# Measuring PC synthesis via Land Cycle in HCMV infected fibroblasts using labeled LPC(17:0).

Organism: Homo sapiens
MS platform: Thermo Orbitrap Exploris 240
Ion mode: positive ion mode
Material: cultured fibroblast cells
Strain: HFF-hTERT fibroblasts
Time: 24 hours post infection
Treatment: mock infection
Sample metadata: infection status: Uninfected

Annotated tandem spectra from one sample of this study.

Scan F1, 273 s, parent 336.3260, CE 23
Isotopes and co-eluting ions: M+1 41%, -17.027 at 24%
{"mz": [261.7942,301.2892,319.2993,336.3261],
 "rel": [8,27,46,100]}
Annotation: The ion is C22H42NO+. (p = 0.97).
Assigned peaks: 301.2892: C22H37+ | 319.2993: C22H39O+ | 336.3261: C22H42NO+ (precursor)

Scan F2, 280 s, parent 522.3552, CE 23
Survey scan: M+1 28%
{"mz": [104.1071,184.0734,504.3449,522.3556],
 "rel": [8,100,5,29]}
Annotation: The ion is C26H53NO7P+. (p = 1.00).
Assigned peaks: 104.1071: C5H14NO+ | 184.0734: C5H15NO4P+ | 504.3449: C26H51NO6P+ | 522.3556: C26H53NO7P+ (precursor)

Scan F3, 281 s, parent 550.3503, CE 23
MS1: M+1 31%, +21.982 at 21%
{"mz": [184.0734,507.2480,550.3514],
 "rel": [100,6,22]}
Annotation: The ion is C27H53NO8P+. Likely class: Glycerophospholipids. (p = 0.95).
Assigned peaks: 184.0734: C5H15NO4P+ | 550.3514: C27H53NO8P+ (precursor)
Candidates, with the chance of each: CCCCCCCCC=CCCCCCCCC(=O)OCC(COP(=O)(O)OCC[N+](C)(C)C)OC=O as [M+H]+ 0.10 | CCCCCCCCC=CCCCCCCCC(=O)OC(COC=O)COP(=O)(O)OCC[N+](C)(C)C as [M]+ 0.07 | other 0.83

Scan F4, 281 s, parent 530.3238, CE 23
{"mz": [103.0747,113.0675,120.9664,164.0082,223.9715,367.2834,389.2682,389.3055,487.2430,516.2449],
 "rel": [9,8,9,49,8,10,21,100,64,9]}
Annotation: The ion is C27H49NO7P+. (p = 0.98).
Assigned peaks: 103.0747: C5H11O2+ | 367.2834: C22H39O4+ | 389.2682: C24H37O4+ | 389.3055: C25H41O3+

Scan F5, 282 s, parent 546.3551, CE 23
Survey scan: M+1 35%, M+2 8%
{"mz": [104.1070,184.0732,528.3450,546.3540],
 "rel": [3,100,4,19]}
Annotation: LPC 20:3, C28H52NO7P, [M+H]+; lysophosphatidylcholine by its class-specific fragments.
Assigned peaks: 184.0732: C5H15NO4P+ | 546.3540: C28H53NO7P+ (precursor)

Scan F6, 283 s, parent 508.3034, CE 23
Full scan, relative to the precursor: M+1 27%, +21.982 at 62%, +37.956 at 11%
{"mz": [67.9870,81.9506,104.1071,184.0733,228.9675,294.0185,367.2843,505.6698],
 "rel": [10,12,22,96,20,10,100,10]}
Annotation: The ion is C24H47NO8P+. Likely class: Glycerophospholipids. (p = 0.97).
Assigned peaks: 104.1071: C5H14NO+ | 184.0733: C5H15NO4P+ | 367.2843: C22H39O4+

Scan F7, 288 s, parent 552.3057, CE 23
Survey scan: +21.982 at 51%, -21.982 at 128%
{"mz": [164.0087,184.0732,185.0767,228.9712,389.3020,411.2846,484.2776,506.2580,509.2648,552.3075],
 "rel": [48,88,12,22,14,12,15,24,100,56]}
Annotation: The ion is C27H48NNaO7P+. (p = 0.97).
Assigned peaks: 164.0087: C2H8NNaO4P+ | 389.3020: C23H42NaO3+ | 509.2648: C25H43NaO7P+ | 552.3075: C27H48NNaO7P+ (precursor)

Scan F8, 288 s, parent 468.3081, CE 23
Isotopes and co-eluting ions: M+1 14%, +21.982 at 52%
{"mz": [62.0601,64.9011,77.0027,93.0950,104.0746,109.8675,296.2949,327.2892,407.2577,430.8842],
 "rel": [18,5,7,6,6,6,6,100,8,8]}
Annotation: Level 3: LPE 17:0 | C22H46NO7P | [M+H]+.
Assigned peaks: 62.0601: C2H8NO+ | 296.2949: C19H38NO+ | 327.2892: C20H39O3+

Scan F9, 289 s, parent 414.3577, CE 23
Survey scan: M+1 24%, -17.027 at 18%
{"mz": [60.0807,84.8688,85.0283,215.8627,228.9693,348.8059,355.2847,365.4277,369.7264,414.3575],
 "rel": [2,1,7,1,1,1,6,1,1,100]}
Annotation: Level 3: CAR 17:0 | C24H47NO4 | [M+H]+.
Assigned peaks: 60.0807: C3H10N+ | 85.0283: C4H5O2+ | 355.2847: C21H39O4+ | 414.3575: C24H48NO4+ (precursor)

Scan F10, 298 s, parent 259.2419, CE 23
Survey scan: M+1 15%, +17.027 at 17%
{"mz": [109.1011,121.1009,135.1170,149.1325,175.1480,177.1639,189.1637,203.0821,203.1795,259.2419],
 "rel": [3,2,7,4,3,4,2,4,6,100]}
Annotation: The ion is C19H31+. (p = 1.00).
Assigned peaks: 109.1011: C8H13+ | 121.1009: C9H13+ | 135.1170: C10H15+ | 149.1325: C11H17+ | 175.1480: C13H19+ | 177.1639: C13H21+ | 189.1637: C14H21+ | 203.1795: C15H23+ | 259.2419: C19H31+ (precursor)

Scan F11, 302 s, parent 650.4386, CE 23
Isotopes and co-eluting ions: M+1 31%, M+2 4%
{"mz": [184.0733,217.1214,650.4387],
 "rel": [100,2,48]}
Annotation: The ion is C33H65NO9P+. Likely class: Glycerophospholipids. (p = 1.00).
Assigned peaks: 184.0733: C5H15NO4P+ | 650.4387: C33H65NO9P+ (precursor)

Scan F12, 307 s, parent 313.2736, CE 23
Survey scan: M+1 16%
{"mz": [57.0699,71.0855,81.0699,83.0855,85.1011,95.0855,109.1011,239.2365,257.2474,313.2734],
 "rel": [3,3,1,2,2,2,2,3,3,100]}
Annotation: Lipid MG 16:0 (C19H38O4, [M+H-H2O]+); chains and positions are not fixed. (p = 0.90).
Assigned peaks: 57.0699: C4H9+ | 71.0855: C5H11+ | 81.0699: C6H9+ | 83.0855: C6H11+ | 85.1011: C6H13+ | 95.0855: C7H11+ | 109.1011: C8H13+ | 239.2365: C16H31O+ | 257.2474: C16H33O2+ | 313.2734: C19H37O3+ (precursor)

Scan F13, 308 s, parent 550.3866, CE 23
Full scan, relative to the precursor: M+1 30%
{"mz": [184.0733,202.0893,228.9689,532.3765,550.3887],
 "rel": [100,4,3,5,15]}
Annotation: Lipid LPC 20:1 (C28H56NO7P, [M+H]+); chains and positions are not fixed. (p = 0.96).
Assigned peaks: 184.0733: C5H15NO4P+ | 532.3765: C28H55NO6P+ | 550.3887: C28H57NO7P+ (precursor)

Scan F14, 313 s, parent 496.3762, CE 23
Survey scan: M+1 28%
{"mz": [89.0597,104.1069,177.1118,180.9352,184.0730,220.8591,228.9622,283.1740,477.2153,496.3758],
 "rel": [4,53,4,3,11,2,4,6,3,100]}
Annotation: Likely formula C25H54NO6P ([M+H]+, ion C25H55NO6P+). (p = 0.95).
Assigned peaks: 104.1069: C5H14NO+ | 184.0730: C5H15NO4P+ | 496.3758: C25H55NO6P+ (precursor)
Candidates for C25H54NO6P [M+H]+, with the chance of each: 1-O-Hexadecyl-2-O-methyl-rac-glycero-3-phosphocholine, CCCCCCCCCCCCCCCCOCC(COP(=O)([O-])OCC[N+](C)(C)C)OC 0.10 | 1-O-hexadecyl-2-C-methyl-3-phosphatidylcholine, CCCCCCCCCCCCCCCCOCC(C)(O)COP(=O)([O-])OCC[N+](C)(C)C 0.06 | other 0.84

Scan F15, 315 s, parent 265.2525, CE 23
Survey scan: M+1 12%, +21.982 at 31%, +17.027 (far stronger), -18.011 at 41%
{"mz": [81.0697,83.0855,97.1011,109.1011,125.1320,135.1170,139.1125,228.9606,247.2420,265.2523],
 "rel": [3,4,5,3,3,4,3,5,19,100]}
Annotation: The ion is C18H33O+. Likely class: Fatty Acyls. (p = 1.00).
Assigned peaks: 81.0697: C6H9+ | 83.0855: C6H11+ | 97.1011: C7H13+ | 109.1011: C8H13+ | 125.1320: C9H17+ | 135.1170: C10H15+ | 139.1125: C9H15O+ | 247.2420: C18H31+ | 265.2523: C18H33O+ (precursor)

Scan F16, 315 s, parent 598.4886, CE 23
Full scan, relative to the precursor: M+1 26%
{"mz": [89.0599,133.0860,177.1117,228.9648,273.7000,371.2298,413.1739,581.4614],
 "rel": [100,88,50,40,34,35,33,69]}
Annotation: Likely formula C31H64O9 ([M+NH4]+, ion C31H68NO9+). Likely class: Organooxygen compounds. (p = 0.95).
Assigned peaks: 581.4614: C31H65O9+
Candidates for C31H64O9 [M+NH4]+, with the chance of each: CCCCCCCCCCCCCCCOCCOCCOCCOCCOCCOCCOCCOCCO 0.37 | CC(C)CCCC(C)CCCC(C)CCOCCOCCOCCOCCOCCOCCOCCOCCO 0.03 | other 0.60

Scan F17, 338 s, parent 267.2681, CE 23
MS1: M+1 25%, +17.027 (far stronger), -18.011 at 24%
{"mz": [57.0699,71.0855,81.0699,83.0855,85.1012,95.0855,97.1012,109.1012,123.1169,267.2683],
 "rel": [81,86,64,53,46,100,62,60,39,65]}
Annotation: The ion is C18H35O+. (p = 1.00).
Assigned peaks: 57.0699: C4H9+ | 71.0855: C5H11+ | 81.0699: C6H9+ | 83.0855: C6H11+ | 85.1012: C6H13+ | 95.0855: C7H11+ | 97.1012: C7H13+ | 109.1012: C8H13+ | 123.1169: C9H15+ | 267.2683: C18H35O+ (precursor)

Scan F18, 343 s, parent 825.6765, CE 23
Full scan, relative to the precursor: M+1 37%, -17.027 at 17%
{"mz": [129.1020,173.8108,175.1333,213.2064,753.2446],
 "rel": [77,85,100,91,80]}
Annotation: No confident match or formula.

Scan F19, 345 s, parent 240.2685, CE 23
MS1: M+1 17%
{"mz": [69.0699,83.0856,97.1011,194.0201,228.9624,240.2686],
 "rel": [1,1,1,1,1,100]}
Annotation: The ion is C16H34N+. (p = 1.00).
Assigned peaks: 69.0699: C5H9+ | 83.0856: C6H11+ | 97.1011: C7H13+ | 240.2686: C16H34N+ (precursor)

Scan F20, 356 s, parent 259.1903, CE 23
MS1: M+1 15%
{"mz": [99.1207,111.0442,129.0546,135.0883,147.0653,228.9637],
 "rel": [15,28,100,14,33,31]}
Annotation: Likely formula C14H26O4 ([M+H]+, ion C14H27O4+). Likely class: Fatty Acyls. (p = 0.95).
Assigned peaks: 111.0442: C6H7O2+ | 129.0546: C6H9O3+ | 147.0653: C6H11O4+
Candidates for C14H26O4 [M+H]+, with the chance of each: Diisobutyl adipate, CC(C)COC(=O)CCCCC(=O)OCC(C)C 0.29 | dibutyladipate, CCCCOC(=O)CCCCC(=O)OCCCC 0.07 | Mono(2-ethylhexyl) adipate, CCCCC(CC)COC(=O)CCCCC(=O)O 0.05 | other 0.59

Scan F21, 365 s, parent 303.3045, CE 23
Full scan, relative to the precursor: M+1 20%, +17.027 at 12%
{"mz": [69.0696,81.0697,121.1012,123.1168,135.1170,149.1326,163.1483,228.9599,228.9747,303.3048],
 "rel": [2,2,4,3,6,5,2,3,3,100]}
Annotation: The ion is C22H39+. (p = 0.98).
Assigned peaks: 69.0696: C5H9+ | 81.0697: C6H9+ | 121.1012: C9H13+ | 123.1168: C9H15+ | 135.1170: C10H15+ | 149.1326: C11H17+ | 163.1483: C12H19+ | 303.3048: C22H39+ (precursor)
Candidates for C22H40O [M+H-H2O]+, with the chance of each: 2-dodecyl-3-[(2Z,5Z)-octa-2,5-dienyl]oxirane, CCC=CCC=CCC1OC1CCCCCCCCCCCC 0.19 | 2-ethyl-3-[(2Z,5Z)-octadeca-2,5-dienyl]oxirane, CCCCCCCCCCCCC=CCC=CCC1OC1CC 0.14 | 2-pentadec-2-enyl-3-pent-2-enyloxirane, CCC=CCC1OC1CC=CCCCCCCCCCCCC 0.11 | C#CC(O)C=CCCCCCCCCCCCCCCCCC (in silico) 0.04 | other 0.52

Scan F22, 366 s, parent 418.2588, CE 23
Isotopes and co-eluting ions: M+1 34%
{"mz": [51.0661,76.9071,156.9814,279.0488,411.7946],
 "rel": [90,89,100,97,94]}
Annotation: Not annotated.

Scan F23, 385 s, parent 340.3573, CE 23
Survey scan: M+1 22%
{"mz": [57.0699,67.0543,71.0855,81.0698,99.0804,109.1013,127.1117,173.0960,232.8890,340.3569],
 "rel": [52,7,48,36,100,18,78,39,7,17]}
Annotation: Best ion formula, uncertain: C22H46NO+. (p = 0.85).
Assigned peaks: 57.0699: C4H9+ | 67.0543: C5H7+ | 71.0855: C5H11+ | 81.0698: C6H9+ | 99.0804: C6H11O+ | 109.1013: C8H13+ | 127.1117: C8H15O+ | 340.3569: C22H46NO+ (precursor)

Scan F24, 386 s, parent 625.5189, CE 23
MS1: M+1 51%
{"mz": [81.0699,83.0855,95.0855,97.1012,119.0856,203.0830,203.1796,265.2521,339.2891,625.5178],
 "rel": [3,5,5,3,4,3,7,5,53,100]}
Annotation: Likely formula C41H70O5 ([M+H-H2O]+, ion C41H69O4+). Likely class: Glycerolipids. (p = 0.93).
Assigned peaks: 81.0699: C6H9+ | 83.0855: C6H11+ | 95.0855: C7H11+ | 97.1012: C7H13+ | 119.0856: C9H11+ | 203.1796: C15H23+ | 265.2521: C18H33O+ | 339.2891: C21H39O3+ | 625.5178: C41H69O4+ (precursor)

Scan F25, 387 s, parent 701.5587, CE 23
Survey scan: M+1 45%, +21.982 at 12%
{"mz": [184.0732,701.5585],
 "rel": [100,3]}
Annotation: Lipid SM 34:2;O2 (C39H77N2O6P, [M+H]+); chains and positions are not fixed. (p = 0.99).
Assigned peaks: 184.0732: C5H15NO4P+ | 701.5585: C39H78N2O6P+ (precursor)

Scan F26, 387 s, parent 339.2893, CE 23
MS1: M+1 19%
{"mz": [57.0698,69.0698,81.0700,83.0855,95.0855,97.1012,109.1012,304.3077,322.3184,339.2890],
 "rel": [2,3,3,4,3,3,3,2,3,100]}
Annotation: Lipid MG 18:1 (C21H40O4, [M+H-H2O]+); chains and positions are not fixed. (p = 0.91).
Assigned peaks: 57.0698: C4H9+ | 69.0698: C5H9+ | 81.0700: C6H9+ | 83.0855: C6H11+ | 95.0855: C7H11+ | 97.1012: C7H13+ | 109.1012: C8H13+ | 339.2890: C21H39O3+ (precursor)

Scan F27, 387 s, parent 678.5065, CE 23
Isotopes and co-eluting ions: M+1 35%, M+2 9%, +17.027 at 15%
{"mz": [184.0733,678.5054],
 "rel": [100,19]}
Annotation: Lipid PC 28:0 (C36H72NO8P, [M+H]+); chains and positions are not fixed. (p = 0.95).
Assigned peaks: 184.0733: C5H15NO4P+ | 678.5054: C36H73NO8P+ (precursor)

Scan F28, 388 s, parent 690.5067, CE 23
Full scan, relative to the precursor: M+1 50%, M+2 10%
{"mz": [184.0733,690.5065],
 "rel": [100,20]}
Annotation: Lipid: PC 29:1 (C37H72NO8P, [M+H]+). Only the total of carbons and double bonds is known.
Assigned peaks: 184.0733: C5H15NO4P+ | 690.5065: C37H73NO8P+ (precursor)

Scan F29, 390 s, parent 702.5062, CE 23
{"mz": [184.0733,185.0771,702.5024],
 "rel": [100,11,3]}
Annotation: Likely formula C38H72NO8P ([M+H]+, ion C38H73NO8P+). Likely class: Glycerophospholipids. (p = 1.00).
Assigned peaks: 184.0733: C5H15NO4P+ | 702.5024: C38H73NO8P+ (precursor)

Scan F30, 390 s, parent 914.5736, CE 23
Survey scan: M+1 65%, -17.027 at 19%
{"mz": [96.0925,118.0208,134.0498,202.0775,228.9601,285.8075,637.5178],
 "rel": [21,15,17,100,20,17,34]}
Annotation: Best ion formula, uncertain: C48H85NO13P+. This ion alone may not settle the call. (p = 0.81)

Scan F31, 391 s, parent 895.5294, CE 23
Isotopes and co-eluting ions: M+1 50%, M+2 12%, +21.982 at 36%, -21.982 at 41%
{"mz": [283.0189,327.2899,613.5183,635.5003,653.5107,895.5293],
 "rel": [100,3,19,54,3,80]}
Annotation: Likely formula C46H81O13P ([M+Na]+, ion C46H81NaO13P+). Likely class: Glycerophospholipids. (p = 0.97).
Assigned peaks: 283.0189: C6H13NaO9P+ | 895.5293: C46H81NaO13P+ (precursor)

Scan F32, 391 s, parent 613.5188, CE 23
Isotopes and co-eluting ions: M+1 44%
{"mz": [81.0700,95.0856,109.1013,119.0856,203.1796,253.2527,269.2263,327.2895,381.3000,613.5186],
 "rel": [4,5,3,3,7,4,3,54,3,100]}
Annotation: The ion is C40H69O4+. Likely class: Glycerolipids. (p = 0.95).
Assigned peaks: 81.0700: C6H9+ | 95.0856: C7H11+ | 109.1013: C8H13+ | 119.0856: C9H11+ | 203.1796: C15H23+ | 253.2527: C17H33O+ | 269.2263: C20H29+ | 327.2895: C20H39O3+ | 381.3000: C23H41O4+ | 613.5186: C40H69O4+ (precursor)

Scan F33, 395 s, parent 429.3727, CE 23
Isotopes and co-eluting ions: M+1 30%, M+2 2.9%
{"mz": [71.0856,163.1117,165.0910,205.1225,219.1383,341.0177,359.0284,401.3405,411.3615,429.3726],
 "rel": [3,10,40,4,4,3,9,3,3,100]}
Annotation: The ion is C29H49O2+. Likely class: Prenol lipids. (p = 0.99).
Assigned peaks: 71.0856: C5H11+ | 163.1117: C11H15O+ | 165.0910: C10H13O2+ | 205.1225: C13H17O2+ | 219.1383: C14H19O2+ | 401.3405: C27H45O2+ | 411.3615: C29H47O+ | 429.3726: C29H49O2+ (precursor)

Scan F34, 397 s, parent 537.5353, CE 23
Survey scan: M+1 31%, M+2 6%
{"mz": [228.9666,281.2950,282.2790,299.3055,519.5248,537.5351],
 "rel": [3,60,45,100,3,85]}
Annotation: Likely formula C34H68N2O2 ([M+H]+, ion C34H69N2O2+). Likely class: Fatty Acyls. (p = 0.96).
Assigned peaks: 281.2950: C18H37N2+ | 282.2790: C18H36NO+ | 299.3055: C18H39N2O+ | 537.5351: C34H69N2O2+ (precursor)
Candidates for C34H68N2O2 [M+H]+, with the chance of each: N-[2-(hexadecanoylamino)ethyl]hexadecanamide, CCCCCCCCCCCCCCCC(=O)NCCNC(=O)CCCCCCCCCCCCCCC 0.55 | other 0.45

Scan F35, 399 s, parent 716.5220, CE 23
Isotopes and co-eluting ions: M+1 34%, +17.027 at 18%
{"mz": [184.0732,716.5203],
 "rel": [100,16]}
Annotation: The ion is C39H75NO8P+. Likely class: Glycerophospholipids. (p = 0.95).
Assigned peaks: 184.0732: C5H15NO4P+ | 716.5203: C39H75NO8P+ (precursor)

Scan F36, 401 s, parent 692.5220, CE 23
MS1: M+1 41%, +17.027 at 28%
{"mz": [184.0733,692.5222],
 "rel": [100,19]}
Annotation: Likely formula C37H74NO8P ([M+H]+, ion C37H75NO8P+). Likely class: Glycerophospholipids. (p = 0.99).
Assigned peaks: 184.0733: C5H15NO4P+ | 692.5222: C37H75NO8P+ (precursor)

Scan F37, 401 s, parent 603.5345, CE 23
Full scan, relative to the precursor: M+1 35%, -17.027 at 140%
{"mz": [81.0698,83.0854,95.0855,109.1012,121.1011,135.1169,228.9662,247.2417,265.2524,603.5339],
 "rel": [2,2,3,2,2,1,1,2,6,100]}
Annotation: The ion is C39H71O4+. Likely class: Glycerolipids. (p = 0.92).
Assigned peaks: 81.0698: C6H9+ | 83.0854: C6H11+ | 95.0855: C7H11+ | 109.1012: C8H13+ | 121.1011: C9H13+ | 135.1169: C10H15+ | 247.2417: C18H31+ | 265.2524: C18H33O+ | 603.5339: C39H71O4+ (precursor)

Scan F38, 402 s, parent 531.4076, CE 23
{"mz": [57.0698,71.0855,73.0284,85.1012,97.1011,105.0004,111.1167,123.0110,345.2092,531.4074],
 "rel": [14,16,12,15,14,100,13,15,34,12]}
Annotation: Likely formula C30H58O5S ([M+H]+, ion C30H59O5S+). Likely class: Carboxylic acids and derivatives. (p = 0.97).
Assigned peaks: 57.0698: C4H9+ | 71.0855: C5H11+ | 73.0284: C3H5O2+ | 85.1012: C6H13+ | 97.1011: C7H13+ | 105.0004: C3H5O2S+ | 111.1167: C8H15+ | 123.0110: C3H7O3S+ | 345.2092: C18H33O4S+ | 531.4074: C30H59O5S+ (precursor)
Candidates for C30H58O5S [M+H]+, with the chance of each: Didodecyl 3,3'-sulphinylbispropionate, CCCCCCCCCCCCOC(=O)CC[S+]([O-])CCC(=O)OCCCCCCCCCCCC 0.44 | CCCCCCCCCCCCOC(=O)CCSCCC(=O)OCCCCCCC(O)CCCCC 0.04 | CCCCCCCCCCCCOC(=O)CCSCC(O)C(=O)OCCCCCCCCCCCC 0.03 | CCCCCCCCCCCCOC(=O)CCSCCC(=O)OCCCCCCCCCCCCO (in silico) 0.03 | other 0.46
